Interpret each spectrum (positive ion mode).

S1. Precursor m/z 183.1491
+ (0-5%):
141.962, 177.980, 157.142
++ (5-25%):
159.969, 113.964, 131.975, 97.969
+++ (25-60%):
183.149 [C10H19N2O+ (precursor)]
++++ (60-100%):
156.138 [C9H18NO+ (HCN lost)]
ID: Likely formula C10H18N2O ([M+H]+, ion C10H19N2O+). Confidence 0.92. It comes off at 1.2 min.

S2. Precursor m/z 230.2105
+ (0-5%):
184.205 [C12H26N+ (CH2O2 lost)], 185.210, 142.812, 179.053, 213.203, 111.011, 203.222
++ (5-25%):
212.199 [C13H26NO+ (H2O lost)]
+++ (25-60%):
202.216 [C12H28NO+ (CO lost)]
++++ (60-100%):
230.211 [C13H28NO2+ (precursor)]
ID: Likely formula C13H27NO2 ([M+H]+, ion C13H28NO2+). Confidence 0.97. It comes off at 3.5 min.

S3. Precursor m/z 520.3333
+ (0-5%):
134.089, 518.300, 265.169, 266.163, 223.148, 195.123, 309.188, 371.233, 219.120
++ (5-25%):
504.313, 221.138 [C10H21O5+], 131.067, 87.044 [C4H7O2+], 283.176, 517.220, 327.200, 459.279, 415.259
+++ (25-60%):
89.059 [C4H9O2+], 177.112 [C8H17O4+]
++++ (60-100%):
133.086 [C6H13O3+], 503.303 [C22H47O12+ (NH3 lost)]
ID: Formula C22H46O12, ion [M+NH4]+. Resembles undecaethylene glycol (OCCOCCOCCOCCOCCOCCOCCOCCOCCOCCOCCO) but not peak for peak; possibly an isomer. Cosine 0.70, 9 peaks. It comes off at 0.7 min.

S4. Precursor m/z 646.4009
++ (5-25%):
133.089, 629.374 [C29H57O14+ (NH3 lost)], 611.360 [C29H55O13+ (H2O + NH3 lost)], 259.152 [C13H23O5+], 612.357 [C28H54NO13+ (CH6O lost)], 303.180 [C15H27O6+], 177.110, 87.045 [C4H7O2+], 216.129, 518.267, 102.071, 630.368 [C28H56NO14+ (CH4 lost)], 523.320, 197.118 [C11H17O3+], 391.235, 157.102 [C12H13+], 167.001, 292.238, 613.374
+++ (25-60%):
646.399 [C29H60NO14+ (precursor)], 89.060 [C4H9O2+]
++++ (60-100%):
215.128 [C11H19O4+]
ID: The ion is C29H60NO14+. Confidence 0.97. It comes off at 2.7 min.

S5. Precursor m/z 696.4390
++ (5-25%):
87.042, 353.213 [C26H27N+•], 90.065, 131.072, 105.068, 635.377, 221.136, 327.204, 400.050, 223.136, 692.087, 236.127 [C13H18NO3+], 103.077, 203.065, 694.309, 117.094
+++ (25-60%):
89.059 [C4H9O2+], 680.403 [C29H62NO16+ (CH4 lost)]
++++ (60-100%):
696.436 [C30H66NO16+ (precursor)], 679.409 [C30H63O16+ (NH3 lost)], 133.084, 177.112 [C8H17O4+]
ID: The ion is C30H66NO16+. Class: Organooxygen compounds. Confidence 0.99. It comes off at 2.2 min.

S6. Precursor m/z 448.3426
+ (0-5%):
429.317, 161.132 [C12H17+], 193.050
++ (5-25%):
128.070 [C6H10NO2+], 428.317
+++ (25-60%):
431.335
++++ (60-100%):
430.332 [C27H44NO3+ (H2O lost)]
ID: The ion is C27H46NO4+. Class: Steroids and steroid derivatives. Confidence 1.00. It comes off at 2.9 min.

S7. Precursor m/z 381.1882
+ (0-5%):
119.085 [C9H11+], 263.126, 81.071 [C6H9+], 323.152, 237.149 [C14H21O3+], 179.142 [C12H19O+], 161.124, 323.181 [C16H28NaO5+ (C2H2O2 lost)], 268.196, 181.126, 238.065, 201.117, 183.101 [C10H15O3+], 163.074
++ (5-25%):
379.169, 121.101 [C9H13+], 319.150 [C16H24NaO5+ (C2H6O2 lost)], 322.167, 261.145 [C14H22NaO3+], 93.070 [C7H9+]
+++ (25-60%):
321.168
++++ (60-100%):
381.189 [C18H30NaO7+ (precursor)]
ID: Likely formula C18H30O7 ([M+Na]+, ion C18H30NaO7+). Confidence 0.92. It comes off at 3.1 min.
Ranked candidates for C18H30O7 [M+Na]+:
- 0.15 2-[6-(2,4-diacetyloxybutyl)-3-methyloxan-2-yl]ethyl acetate, CC(=O)OCCC(CC1CCC(C)C(CCOC(C)=O)O1)OC(C)=O
- 0.85 something else

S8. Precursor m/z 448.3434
+ (0-5%):
432.338, 429.312, 273.221, 100.075
++ (5-25%):
428.320, 161.132 [C12H17+], 129.074
+++ (25-60%):
128.071 [C6H10NO2+], 431.332
++++ (60-100%):
430.332 [C27H44NO3+ (H2O lost)]
ID: The ion is C27H46NO4+. Class: Steroids and steroid derivatives. Confidence 1.00. It comes off at 2.9 min.

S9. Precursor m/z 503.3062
+ (0-5%):
178.117, 327.205, 415.249, 309.189, 107.070 [C4H11O3+]
++ (5-25%):
503.305 [C22H47O12+ (precursor)], 221.139 [C10H21O5+], 459.276, 87.043 [C4H7O2+], 134.089, 131.070 [C6H11O3+], 175.096 [C8H15O4+]
+++ (25-60%):
177.112 [C8H17O4+]
++++ (60-100%):
133.085 [C6H13O3+], 89.059 [C4H9O2+]
ID: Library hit: undecaethylene glycol; C22H46O12; [M+H]+; OCCOCCOCCOCCOCCOCCOCCOCCOCCOCCOCCO. No standard was run, so an isomer is possible. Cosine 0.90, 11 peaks. May be an in-source fragment of S3. It comes off at 0.7 min.

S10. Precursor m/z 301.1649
++ (5-25%):
81.069 [C6H9+], 91.052, 94.073, 122.102, 161.135, 137.132 [C10H17+], 247.092, 85.068, 96.090, 162.134, 265.179, 111.082, 83.049 [C5H7O+], 179.125, 88.027, 143.078, 131.086, 253.260, 299.260
+++ (25-60%):
79.053, 93.071 [C7H9+]
++++ (60-100%):
121.100 [C9H13+]
ID: The ion is C15H25O6+. Confidence 0.95. It comes off at 3.0 min.

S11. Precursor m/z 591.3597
+ (0-5%):
309.195, 265.163, 415.260, 134.088
++ (5-25%):
87.044 [C4H7O2+], 591.355 [C26H55O14+ (precursor)], 221.139 [C10H21O5+], 283.174 [C12H27O7+], 131.069, 175.098, 178.116, 353.223
+++ (25-60%):
177.114
++++ (60-100%):
133.086 [C6H13O3+], 89.059 [C4H9O2+]
ID: HO-PEG13-OH, OCCOCCOCCOCCOCCOCCOCCOCCOCCOCCOCCOCCOCCO; C26H54O14, [M+H]+. No standard was run. Class: Organooxygen compounds. Confidence 0.92. It comes off at 1.2 min.
Ranked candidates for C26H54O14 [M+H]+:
- 0.92 HO-PEG13-OH, OCCOCCOCCOCCOCCOCCOCCOCCOCCOCCOCCOCCOCCO
- 0.08 something else

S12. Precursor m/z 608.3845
++ (5-25%):
89.057, 177.110, 422.774, 90.061, 549.075, 239.147 [C10H23O6+], 415.261, 263.122, 127.035, 447.812, 589.184, 483.106, 221.139 [C10H21O5+], 307.109, 265.158 [C19H21O+], 310.206, 512.766, 117.088
+++ (25-60%):
608.382 [C26H58NO14+ (precursor)], 592.366
++++ (60-100%):
591.360 [C26H55O14+ (NH3 lost)], 133.085 [C6H13O3+]
ID: HO-PEG13-OH, OCCOCCOCCOCCOCCOCCOCCOCCOCCOCCOCCOCCOCCO; C26H54O14, [M+NH4]+. No standard was run. Class: Organooxygen compounds. Confidence 1.00. It comes off at 1.1 min.
Ranked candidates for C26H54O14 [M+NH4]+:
- 1.00 HO-PEG13-OH, OCCOCCOCCOCCOCCOCCOCCOCCOCCOCCOCCOCCOCCO
- 0.00 something else

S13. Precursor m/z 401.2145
+ (0-5%):
275.110, 399.341, 343.210, 231.085 [C10H15O6+], 171.138 [C10H19O2+], 398.350, 177.127 [C12H17O+], 81.072, 121.102, 159.118, 161.132 [C12H17+], 172.141, 276.119, 223.170 [C14H23O2+]
++++ (60-100%):
401.214 [C18H34NaO8+ (precursor)]
ID: Likely formula C18H34O8 ([M+Na]+, ion C18H34NaO8+). Class: Carboxylic acids and derivatives. Confidence 0.92. It comes off at 3.3 min.
Ranked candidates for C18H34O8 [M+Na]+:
- 0.40 CCCCCCCC(=O)OCCOCCOCCOCCOCC(=O)O
- 0.23 CCCCC(CC)C(=O)OCCOCCOCCOCCOCC(=O)O
- 0.37 something else

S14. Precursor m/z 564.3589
+ (0-5%):
503.299, 175.102, 353.218, 398.249, 459.285, 266.162, 148.075, 91.063
++ (5-25%):
221.137 [C10H21O5+], 548.329, 134.089, 327.202, 415.258, 561.247, 87.042, 131.068, 265.163 [C12H25O6+]
+++ (25-60%):
177.112 [C8H17O4+], 89.060 [C4H9O2+], 564.356 [C24H54NO13+ (precursor)]
++++ (60-100%):
547.332 [C24H51O13+ (NH3 lost)], 133.085 [C6H13O3+]
ID: Formula C24H50O13, ion [M+NH4]+. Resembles dodecaethylene glycol (OCCOCCOCCOCCOCCOCCOCCOCCOCCOCCOCCOCCO) but not peak for peak; possibly an isomer. Compound class: Organooxygen compounds. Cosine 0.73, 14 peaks. It comes off at 0.8 min.

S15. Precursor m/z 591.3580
++ (5-25%):
591.355 [C26H55O14+ (precursor)], 165.075, 265.161, 221.138 [C10H21O5+], 379.822, 492.940, 111.080, 134.092, 87.042, 502.428, 265.132, 547.340, 515.662, 90.067, 131.065, 327.198, 117.091 [C6H13O2+], 175.101, 371.030
++++ (60-100%):
89.059 [C4H9O2+], 133.085 [C6H13O3+], 177.111 [C8H17O4+]
ID: Level 3: C26H54O14 | [M+H]+ | HO-PEG13-OH or isomer | OCCOCCOCCOCCOCCOCCOCCOCCOCCOCCOCCOCCOCCO. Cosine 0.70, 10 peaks. May be an in-source fragment of S12. It comes off at 1.1 min.

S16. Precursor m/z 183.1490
+ (0-5%):
85.064, 157.142, 115.979
++ (5-25%):
159.969, 113.963, 141.956, 97.969, 177.979, 131.973
+++ (25-60%):
183.149 [C10H19N2O+ (precursor)]
++++ (60-100%):
156.138 [C9H18NO+ (HCN lost)]
ID: Likely formula C10H18N2O ([M+H]+, ion C10H19N2O+). Confidence 0.92. It comes off at 1.1 min.

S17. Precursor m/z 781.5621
++ (5-25%):
371.252, 145.102, 337.252 [C24H33O+], 356.260, 215.179 [C16H23+], 147.117 [C11H15+], 389.265, 310.262, 777.504, 374.278, 325.250, 259.169 [C17H23O2+], 199.148 [C15H19+], 227.146, 213.167, 173.132 [C13H17+], 159.116 [C12H15+]
+++ (25-60%):
373.274 [C24H37O3+], 355.261 [C24H35O2+], 392.286
++++ (60-100%):
391.283 [C24H39O4+], 309.256 [C23H33+]
ID: The ion is C48H77O8+. Class: Steroids and steroid derivatives. Confidence 1.00. It comes off at 3.5 min.

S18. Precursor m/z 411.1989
+ (0-5%):
352.180, 349.192, 405.169, 93.070 [C7H9+], 175.148 [C13H19+], 91.054 [C7H7+], 291.151, 121.102, 79.053 [C6H7+], 105.071, 109.102 [C8H13+], 150.135, 119.082, 171.137 [C10H19O2+], 95.084, 117.071, 81.070 [C6H9+]
++ (5-25%):
351.178 [C17H28NaO6+ (C2H4O2 lost)], 409.220, 107.085 [C8H11+]
+++ (25-60%):
149.133 [C11H17+]
++++ (60-100%):
411.198 [C19H32NaO8+ (precursor)]
ID: Likely formula C19H32O8 ([M+Na]+, ion C19H32NaO8+). Class: Carboxylic acids and derivatives. Confidence 0.95. It comes off at 3.4 min.

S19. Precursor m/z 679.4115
++ (5-25%):
87.042, 177.112 [C8H17O4+], 679.406 [C30H63O16+ (precursor)], 221.135, 175.095 [C8H15O4+], 309.192 [C14H29O7+], 371.241 [C20H35O6+], 353.215 [C16H33O8+], 178.117, 222.138, 90.062, 131.070 [C6H11O3+], 272.119, 397.241 [C18H37O9+], 587.421, 327.194 [C21H27O3+], 545.703, 105.069 [C8H9+], 109.030, 383.031
++++ (60-100%):
133.085 [C6H13O3+], 89.059 [C4H9O2+]
ID: The ion is C30H63O16+. Class: Organooxygen compounds. Confidence 0.98. It comes off at 2.2 min.

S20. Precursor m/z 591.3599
+ (0-5%):
283.178, 107.068, 415.253, 172.959, 397.243, 131.069, 277.090, 88.044, 86.942, 88.964
++ (5-25%):
87.044 [C4H7O2+], 221.139 [C10H21O5+], 591.365, 265.166 [C12H25O6+], 90.063, 547.334, 175.096 [C8H15O4+], 134.088
+++ (25-60%):
177.112 [C8H17O4+]
++++ (60-100%):
89.060 [C4H9O2+], 133.085 [C6H13O3+]
ID: C26H54O14, [M+H]+: HO-PEG13-OH or an isomer (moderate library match). OCCOCCOCCOCCOCCOCCOCCOCCOCCOCCOCCOCCOCCO. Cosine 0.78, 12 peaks. It comes off at 1.2 min.

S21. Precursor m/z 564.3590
+ (0-5%):
353.212, 371.228 [C16H35O9+], 90.061, 237.143, 175.096, 219.122
++ (5-25%):
548.338, 87.044 [C4H7O2+], 103.039 [C4H7O3+], 309.193, 265.162, 327.200 [C14H31O8+], 503.309, 283.173 [C12H27O7+], 147.061, 549.350
+++ (25-60%):
89.059 [C4H9O2+], 564.360 [C24H54NO13+ (precursor)], 221.135
++++ (60-100%):
547.332 [C24H51O13+ (NH3 lost)], 133.086 [C6H13O3+], 177.110
ID: dodecaethylene glycol, OCCOCCOCCOCCOCCOCCOCCOCCOCCOCCOCCOCCO; C24H50O13, [M+NH4]+. No standard was run. Class: Organooxygen compounds. Confidence 0.96. It comes off at 0.9 min.
Ranked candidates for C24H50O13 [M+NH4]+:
- 0.96 dodecaethylene glycol, OCCOCCOCCOCCOCCOCCOCCOCCOCCOCCOCCOCCO
- 0.04 something else

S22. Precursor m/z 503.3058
+ (0-5%):
265.169, 178.112
++ (5-25%):
503.300 [C22H47O12+ (precursor)], 459.281 [C20H43O11+ (C2H4O lost)], 221.139, 87.043 [C4H7O2+], 327.206, 131.071 [C6H11O3+], 134.088
+++ (25-60%):
177.111 [C8H17O4+]
++++ (60-100%):
133.086 [C6H13O3+], 89.059 [C4H9O2+]
ID: Neutral formula C22H46O12 ([M+H]+); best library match undecaethylene glycol, SMILES C(COCCO)OCCOCCOCCOCCOCCOCCOCCOCCOCCO. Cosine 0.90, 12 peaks. It comes off at 0.7 min.

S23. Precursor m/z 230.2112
+ (0-5%):
203.219, 184.205 [C12H26N+ (CH2O2 lost)], 213.203, 202.165
++ (5-25%):
212.201 [C13H26NO+ (H2O lost)]
+++ (25-60%):
202.217 [C12H28NO+ (CO lost)]
++++ (60-100%):
230.211 [C13H28NO2+ (precursor)]
ID: Likely formula C13H27NO2 ([M+H]+, ion C13H28NO2+). Confidence 0.98. It comes off at 3.6 min.

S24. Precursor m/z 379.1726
+ (0-5%):
297.170 [C16H25O5+ (C2H3NaO2 lost)], 259.130 [C14H20NaO3+], 177.129, 133.101 [C10H13+], 321.167 [C16H26NaO5+ (C2H2O2 lost)], 178.129, 119.085 [C9H11+], 199.110 [C14H15O+], 95.050 [C6H7O+], 181.153, 131.084, 299.177, 93.071, 377.203, 121.099, 159.116 [C12H15+], 195.146, 135.116 [C10H15+], 301.164 [C15H25O6+ (C3H3NaO lost)]
++ (5-25%):
320.156
+++ (25-60%):
319.152 [C16H24NaO5+ (C2H4O2 lost)]
++++ (60-100%):
379.172 [C18H28NaO7+ (precursor)]
ID: The ion is C18H28NaO7+. Confidence 0.95. It comes off at 3.0 min.

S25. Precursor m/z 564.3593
++ (5-25%):
309.191 [C14H29O7+], 221.137 [C10H21O5+], 548.336, 87.043 [C4H7O2+], 415.252 [C18H39O10+], 549.341, 175.092, 353.218, 283.179, 131.066, 178.115, 265.160 [C19H21O+], 103.037, 176.103, 557.007, 222.144, 235.115
+++ (25-60%):
564.360 [C24H54NO13+ (precursor)]
++++ (60-100%):
547.331 [C24H51O13+ (NH3 lost)], 89.059 [C4H9O2+], 133.086 [C6H13O3+], 177.114 [C11H15NO+•]
ID: The ion is C24H54NO13+. Class: Organooxygen compounds. Confidence 1.00. It comes off at 0.9 min.

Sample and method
Organism or sample type: Homo sapiens
MS platform: maXis
Sample metadata: material: feces (swab extract); extract: 90% ethanol-water
Title: AMG Veg 500 09222016
Repository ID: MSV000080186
